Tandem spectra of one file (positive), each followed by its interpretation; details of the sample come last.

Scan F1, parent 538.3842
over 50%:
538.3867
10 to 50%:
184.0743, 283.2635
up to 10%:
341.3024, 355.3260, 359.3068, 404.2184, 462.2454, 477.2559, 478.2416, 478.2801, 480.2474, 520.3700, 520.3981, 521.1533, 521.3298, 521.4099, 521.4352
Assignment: lysophosphatidylcholine; LPC 19:0; C27H56NO7P; [M+H]+. Branching and the place of the chain on the backbone are not determined. Retention time: 173 s.
Peaks:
- 184.0743 C5H15NO4P+
- 283.2635 C18H35O2+
- 538.3867 C27H57NO7P+ (precursor)

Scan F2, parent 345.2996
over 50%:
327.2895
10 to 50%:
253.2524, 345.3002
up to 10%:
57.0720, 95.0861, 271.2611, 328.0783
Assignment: Composition C20H41O4+; not identified further. Confidence 1.00. Retention time: 190 s.
Peaks:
- 95.0861 C7H11+
- 253.2524 C17H33O+ loss of C3H8O3
- 327.2895 C20H39O3+ loss of H2O
- 345.3002 C20H41O4+ (precursor)

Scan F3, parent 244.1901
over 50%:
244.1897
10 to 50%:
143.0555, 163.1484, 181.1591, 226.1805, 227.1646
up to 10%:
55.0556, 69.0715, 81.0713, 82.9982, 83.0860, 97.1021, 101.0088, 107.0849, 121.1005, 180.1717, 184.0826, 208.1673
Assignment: Composition C13H26NO3+; not identified further. Confidence 1.00. Retention time: 200 s.
Peaks:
- 83.0860 C6H11+
- 97.1021 C7H13+
- 107.0849 C8H11+
- 121.1005 C9H13+
- 163.1484 C12H19+ loss of CH7NO3
- 181.1591 C12H21O+ loss of CH5NO2
- 226.1805 C13H24NO2+ loss of H2O
- 227.1646 C13H23O3+ loss of NH3
- 244.1897 C13H26NO3+ (precursor)
Chance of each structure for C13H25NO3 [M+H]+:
- 13-amino-13-oxotridecanoic acid, NC(=O)CCCCCCCCCCCC(=O)O (in silico), p=0.11
- not listed, p=0.89

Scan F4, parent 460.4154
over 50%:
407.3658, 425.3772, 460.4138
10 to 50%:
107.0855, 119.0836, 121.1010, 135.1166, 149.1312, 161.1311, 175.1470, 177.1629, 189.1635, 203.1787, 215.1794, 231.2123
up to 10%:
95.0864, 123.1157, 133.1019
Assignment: Likely formula C30H50O2 ([M+NH4]+, ion C30H54NO2+). Confidence 0.94. Retention time: 216 s.
Peaks:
- 95.0864 C7H11+
- 107.0855 C8H11+
- 121.1010 C9H13+
- 133.1019 C10H13+
- 135.1166 C10H15+
- 177.1629 C13H21+
- 189.1635 C14H21+
- 203.1787 C15H23+
- 215.1794 C16H23+
- 407.3658 C30H47+ loss of 2 H2O + NH3
- 425.3772 C30H49O+ loss of H2O + NH3
- 460.4138 C30H54NO2+ (precursor)
Chance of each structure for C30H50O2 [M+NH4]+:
- diepoxysqualene, CC(=CCCC=C(C)CCC=C(C)CCC1OC1(C)C)CCC=C(C)CCC1OC1(C)C, p=0.20
- CC(=CCCC=C(C)CCC1OC1(C)C)CCC=C(C)CCC=C(C)CCC1OC1(C)C, p=0.04
- Lup-20(29)-ene-2alpha,3beta-diol, C=C(C)C1CCC2(C)CCC3(C)C(CCC4C5(C)CC(O)C(O)C(C)(C)C5CCC43C)C12, p=0.03
- not listed, p=0.73

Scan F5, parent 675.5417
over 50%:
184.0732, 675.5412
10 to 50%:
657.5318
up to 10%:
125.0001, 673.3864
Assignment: Level 3: SM 32:1;O2 | C37H75N2O6P | [M+H]+. Retention time: 304 s.
Peaks:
- 125.0001 C2H6O4P+
- 184.0732 C5H15NO4P+
- 657.5318 C37H74N2O5P+ loss of H2O
- 675.5412 C37H76N2O6P+ (precursor)

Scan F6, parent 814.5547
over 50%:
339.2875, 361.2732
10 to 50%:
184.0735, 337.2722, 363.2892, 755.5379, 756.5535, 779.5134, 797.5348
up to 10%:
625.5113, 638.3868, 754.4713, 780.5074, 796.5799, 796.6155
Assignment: Composition C44H81NO10P+; not identified further. Confidence 0.99. Retention time: 322 s.
Peaks:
- 184.0735 C5H15NO4P+
- 337.2722 C21H37O3+
- 339.2875 C21H39O3+
- 361.2732 C23H37O3+
- 363.2892 C23H39O3+
- 756.5535 C42H79NO8P+ loss of C2H2O2
- 797.5348 C44H78O10P+ loss of NH3

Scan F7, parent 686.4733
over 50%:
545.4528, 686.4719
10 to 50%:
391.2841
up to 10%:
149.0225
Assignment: PE 32:3, C37H68NO8P, [M+H]+; phosphatidylethanolamine by its class-specific fragments. Sum composition; the individual chains are not resolved. Retention time: 330 s.
Peaks:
- 149.0225 C8H5O3+
- 391.2841 C24H39O4+
- 686.4719 C37H69NO8P+ (precursor)

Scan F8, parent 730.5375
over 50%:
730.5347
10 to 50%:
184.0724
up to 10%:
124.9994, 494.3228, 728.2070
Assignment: Lipid: PC 32:2 (C40H76NO8P, [M+H]+). Retention time: 331 s.
Peaks:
- 124.9994 C2H6O4P+
- 184.0724 C5H15NO4P+
- 494.3228 C24H49NO7P+
- 730.5347 C40H77NO8P+ (precursor)

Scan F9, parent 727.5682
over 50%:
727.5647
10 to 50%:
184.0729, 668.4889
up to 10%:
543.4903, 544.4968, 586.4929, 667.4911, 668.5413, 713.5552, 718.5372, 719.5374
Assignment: [M+H]+ of SM 36:3;O2, C41H79N2O6P (rule-based lipid annotation). Retention time: 343 s.
Peaks:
- 184.0729 C5H15NO4P+
- 586.4929 C34H69NO4P+
- 667.4911 C38H70NO6P+•
- 668.5413 C39H75NO5P+ loss of C2H5NO
- 713.5552 C40H78N2O6P+ loss of CH2

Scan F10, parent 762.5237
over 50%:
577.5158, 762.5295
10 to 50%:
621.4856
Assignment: Fragments are those of a phosphatidylserine. Mass fits PS 34:1, C40H76NO10P, as [M+H]+. Sum composition; the individual chains are not resolved. Retention time: 356 s.
Peaks:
- 577.5158 C37H69O4+
- 621.4856 C34H70O7P+
- 762.5295 C40H77NO10P+ (precursor)

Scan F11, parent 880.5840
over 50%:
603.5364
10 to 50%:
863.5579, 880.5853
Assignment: phosphatidylinositol; PI 36:2; C45H83O13P; [M+NH4]+. Only the total of carbons and double bonds is known. Retention time: 360 s.
Peaks:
- 603.5364 C39H71O4+
- 880.5853 C45H87NO13P+ (precursor)

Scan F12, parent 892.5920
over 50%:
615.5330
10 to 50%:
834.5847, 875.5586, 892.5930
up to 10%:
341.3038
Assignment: Lipid: PI 37:3 (C46H83O13P, [M+NH4]+). Only the total of carbons and double bonds is known. Retention time: 370 s.
Peaks:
- 341.3038 C21H41O3+
- 615.5330 C40H71O4+
- 834.5847 C44H85NO11P+ loss of C2H2O2
- 892.5930 C46H87NO13P+ (precursor)

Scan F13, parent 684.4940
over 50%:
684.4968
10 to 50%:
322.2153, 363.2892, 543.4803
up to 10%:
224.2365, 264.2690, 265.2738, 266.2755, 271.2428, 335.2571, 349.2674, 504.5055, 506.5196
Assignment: Likely formula C38H70NO7P ([M+H]+, ion C38H71NO7P+). Confidence 0.97. Retention time: 371 s.
Peaks:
- 224.2365 C15H30N+
- 264.2690 C18H34N+
- 271.2428 C20H31+
- 335.2571 C21H35O3+
- 363.2892 C23H39O3+
- 543.4803 C36H63O3+
- 684.4968 C38H71NO7P+ (precursor)

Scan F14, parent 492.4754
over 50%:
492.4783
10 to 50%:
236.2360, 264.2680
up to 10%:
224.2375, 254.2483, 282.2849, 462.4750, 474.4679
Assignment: Composition C32H62NO2+; not identified further. Confidence 1.00. Retention time: 373 s.
Peaks:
- 224.2375 C15H30N+
- 236.2360 C16H30N+
- 254.2483 C16H32NO+
- 264.2680 C18H34N+
- 474.4679 C32H60NO+ loss of H2O
- 492.4783 C32H62NO2+ (precursor)

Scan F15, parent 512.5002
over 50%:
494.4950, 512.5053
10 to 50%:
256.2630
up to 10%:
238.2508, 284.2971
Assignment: Lipid Cer 32:0;O2 (C32H65NO3, [M+H]+); chains and positions are not fixed. Confidence 0.97. Retention time: 388 s.
Peaks:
- 256.2630 C16H34NO+
- 494.4950 C32H64NO2+ loss of H2O
- 512.5053 C32H66NO3+ (precursor)

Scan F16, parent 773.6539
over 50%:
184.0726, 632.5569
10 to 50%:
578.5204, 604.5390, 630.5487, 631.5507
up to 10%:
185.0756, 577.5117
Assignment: sphingomyelin; SM 39:1;O2; C44H89N2O6P; [M+H]+. Only the total of carbons and double bonds is known. Retention time: 420 s.
Peaks:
- 184.0726 C5H15NO4P+
- 631.5507 C36H76N2O4P+

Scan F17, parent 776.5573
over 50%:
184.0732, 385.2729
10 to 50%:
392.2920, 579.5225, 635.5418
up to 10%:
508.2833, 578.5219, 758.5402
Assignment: Composition C45H79NO7P+; not identified further. Likely class: Glycerophospholipids. Confidence 0.98. Retention time: 430 s.
Peaks:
- 184.0732 C5H15NO4P+
- 392.2920 C20H43NO4P+
- 508.2833 C27H43NO6P+
- 635.5418 C43H71O3+

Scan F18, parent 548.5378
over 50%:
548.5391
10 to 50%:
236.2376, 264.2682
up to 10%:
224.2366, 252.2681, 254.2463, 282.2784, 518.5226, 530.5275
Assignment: ceramide; Cer 36:1;O2; C36H71NO3; [M+H-H2O]+. Retention time: 447 s.
Peaks:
- 224.2366 C15H30N+
- 236.2376 C16H30N+
- 252.2681 C17H34N+
- 254.2463 C16H32NO+
- 264.2682 C18H34N+
- 282.2784 C18H36NO+
- 530.5275 C36H68NO+ loss of H2O
- 548.5391 C36H70NO2+ (precursor)

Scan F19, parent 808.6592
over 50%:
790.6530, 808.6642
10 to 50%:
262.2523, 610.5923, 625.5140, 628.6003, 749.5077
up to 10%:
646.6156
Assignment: Likely formula C48H89NO8 ([M+H]+, ion C48H90NO8+). Confidence 0.97. Retention time: 453 s.
Peaks:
- 262.2523 C18H32N+
- 610.5923 C42H76NO+
- 628.6003 C42H78NO2+
- 646.6156 C42H80NO3+
- 790.6530 C48H88NO7+ loss of H2O
- 808.6642 C48H90NO8+ (precursor)

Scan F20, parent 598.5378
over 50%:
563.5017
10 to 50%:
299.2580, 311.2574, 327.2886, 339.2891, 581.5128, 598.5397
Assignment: diacylglycerol; DG 33:1; C36H68O5; [M+NH4]+. Retention time: 455 s.
Peaks:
- 299.2580 C18H35O3+
- 311.2574 C19H35O3+
- 327.2886 C20H39O3+
- 339.2891 C21H39O3+
- 563.5017 C36H67O4+ loss of H2O + NH3
- 581.5128 C36H69O5+ loss of NH3
- 598.5397 C36H72NO5+ (precursor)

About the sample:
Species: Homo sapiens
Treatment: oleic acid 200 uM
Time: 24 h
Genotype: GCKR P446L overexpression
Medium: delipidated serum DMEM
Method: positive mode QTOF lipidomics
Strain: HuH-7 Lok
Material: cultured hepatoma cells
Dataset: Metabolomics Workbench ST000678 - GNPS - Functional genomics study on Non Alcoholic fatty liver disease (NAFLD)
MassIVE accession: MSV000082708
